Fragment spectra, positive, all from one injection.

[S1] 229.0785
154.0644 3; 181.0757 11 = C12H9N2+ (loss of CH4S); 214.0552 80; 229.0791 100 = C13H13N2S+ precursor
Annotation: Likely formula C13H12N2S ([M+H]+, ion C13H13N2S+). Confidence 0.91. Retention time: 6.3 min.

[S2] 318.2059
93.0696 6 = C7H9+; 120.0803 100 = C8H10N+; 166.0852 63 = C9H12NO2+; 256.2641 10; 316.2824 5
Annotation: The ion is C19H28NO3+. Class: Carboxylic acids and derivatives. Confidence 1.00. Retention time: 10.6 min.

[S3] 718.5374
81.0691 23 = C6H9+; 95.0849 34 = C7H11+; 109.1004 24 = C8H13+; 111.1155 5 = C8H15+; 121.1005 16 = C9H13+; 135.1165 15 = C10H15+; 156.0407 7 = C3H11NO4P+; 239.2364 12 = C16H31O+; 563.5011 100 = C36H67O4+; 575.5015 15 = C37H67O4+; 718.5353 67 = C39H77NO8P+ precursor
Annotation: The ion is C39H77NO8P+. Confidence 0.96. Retention time: 18.6 min.

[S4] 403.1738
91.0539 7 = C7H7+; 105.0696 32 = C8H9+; 119.0487 100 = C8H7O+; 121.0644 11 = C8H9O+; 265.1073 11 = C14H17O5+; 283.1178 11 = C14H19O6+; 387.1802 5
Annotation: Likely formula C22H26O7 ([M+H]+, ion C22H27O7+). Confidence 0.95. Retention time: 9.2 min.
Candidates for C22H26O7 [M+H]+, with the chance of each: Cc1ccc(C2OC3COC(c4ccc(CO)cc4)OC3C(C(O)CO)O2)cc1 (in silico): 0.06 | Cc1ccc(C2OCC3OC(c4ccc(CO)cc4)OC(C(O)CO)C3O2)cc1 (in silico): 0.04 | Cc1ccc(C(=O)OCC(O)C(O)C(O)C2COC(c3ccc(C)cc3)O2)cc1 (in silico): 0.04 | not listed: 0.86

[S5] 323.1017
206.0836 21; 221.0707 4; 263.0810 100 = C16H11N2O2+ (loss of C2H4O2); 291.0753 16 = C17H11N2O3+ (loss of CH4O); 323.1014 44 = C18H15N2O4+ precursor
Annotation: Likely formula C18H14N2O4 ([M+H]+, ion C18H15N2O4+). Confidence 0.99. Retention time: 8.3 min.

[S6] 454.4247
86.0595 17 = C4H8NO+; 366.4082 9 = C25H52N+ (loss of C3H4O3); 376.3930 5 = C26H50N+ (loss of C2H6O3); 382.4060 3; 394.4034 100 = C26H52NO+ (loss of C2H4O2); 412.4137 4 = C26H54NO2+ (loss of C2H2O); 436.4132 32 = C28H54NO2+ (loss of H2O)
Annotation: Likely formula C28H55NO3 ([M+H]+, ion C28H56NO3+). Confidence 0.87. Retention time: 19.7 min.
Candidates for C28H55NO3 [M+H]+, with the chance of each: CCCCCCCCCCCCCCCCCCCCCCCC(=O)C(CO)NC(C)=O (in silico): 0.12 | not listed: 0.88

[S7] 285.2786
71.0851 6 = C5H11+; 89.0595 13; 95.0851 5 = C7H11+; 103.0753 15 = C5H11O2+; 117.0908 5 = C6H13O2+; 187.1691 3 = C11H23O2+ (loss of C7H14); 285.2784 100 = C18H37O2+ precursor
Annotation: Likely formula C18H36O2 ([M+H]+, ion C18H37O2+). Confidence 1.00. Retention time: 17.3 min.
Candidates for C18H36O2 [M+H]+, with the chance of each: stearic acid, CCCCCCCCCCCCCCCCCC(=O)O: 0.30 | ethyl hexadecanoate, CCCCCCCCCCCCCCCC(=O)OCC: 0.08 | Butyl myristate, CCCCCCCCCCCCCC(=O)OCCCC: 0.03 | not listed: 0.59

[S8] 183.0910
70.0643 3; 115.0536 18 = C9H7+ (loss of C3H4N2); 168.0679 7; 183.0914 100 = C12H11N2+ precursor
Annotation: Likely formula C12H10N2 ([M+H]+, ion C12H11N2+). Confidence 0.98. Retention time: 4.0 min.
Candidates for C12H10N2 [M+H]+, with the chance of each: Harman, Cc1nccc2c1[nH]c1ccccc12: 0.44 | Marinoquinoline A, Cc1nc2ccccc2c2cc[nH]c12: 0.08 | 2,6-dimethylpyrrolo[3,2-f]indole, CC1=Cc2cc3c(cc2=N1)N=C(C)C=3: 0.06 | not listed: 0.42

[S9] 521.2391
70.0650 6 = C4H8N+; 107.0495 3; 136.0758 13 = C8H10NO+; 155.0815 4 = C7H11N2O2+; 261.1237 100 = C14H17N2O3+; 262.1269 14
Annotation: The ion is C28H33N4O6+. Confidence 1.00. Retention time: 1.9 min.

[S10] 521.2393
70.0650 13 = C4H8N+; 107.0494 9 = C7H7O+; 136.0757 24 = C8H10NO+; 155.0817 8 = C7H11N2O2+; 233.1287 6 = C13H17N2O2+; 259.1153 13 = C12H19O6+; 261.1242 100; 262.1267 18; 264.1323 8 = C13H18N3O3+
Annotation: The ion is C28H33N4O6+. Confidence 1.00. Retention time: 1.3 min.

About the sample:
Organism or sample type: Burkholderia cenocepacia
MS platform: impact II
Time: 24 h
Extract: ethyl acetate
Medium: LB
Strain: K562
Treatment: untreated control
Project: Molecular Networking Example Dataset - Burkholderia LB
Keywords: Burkholderia, ornibactin
Repository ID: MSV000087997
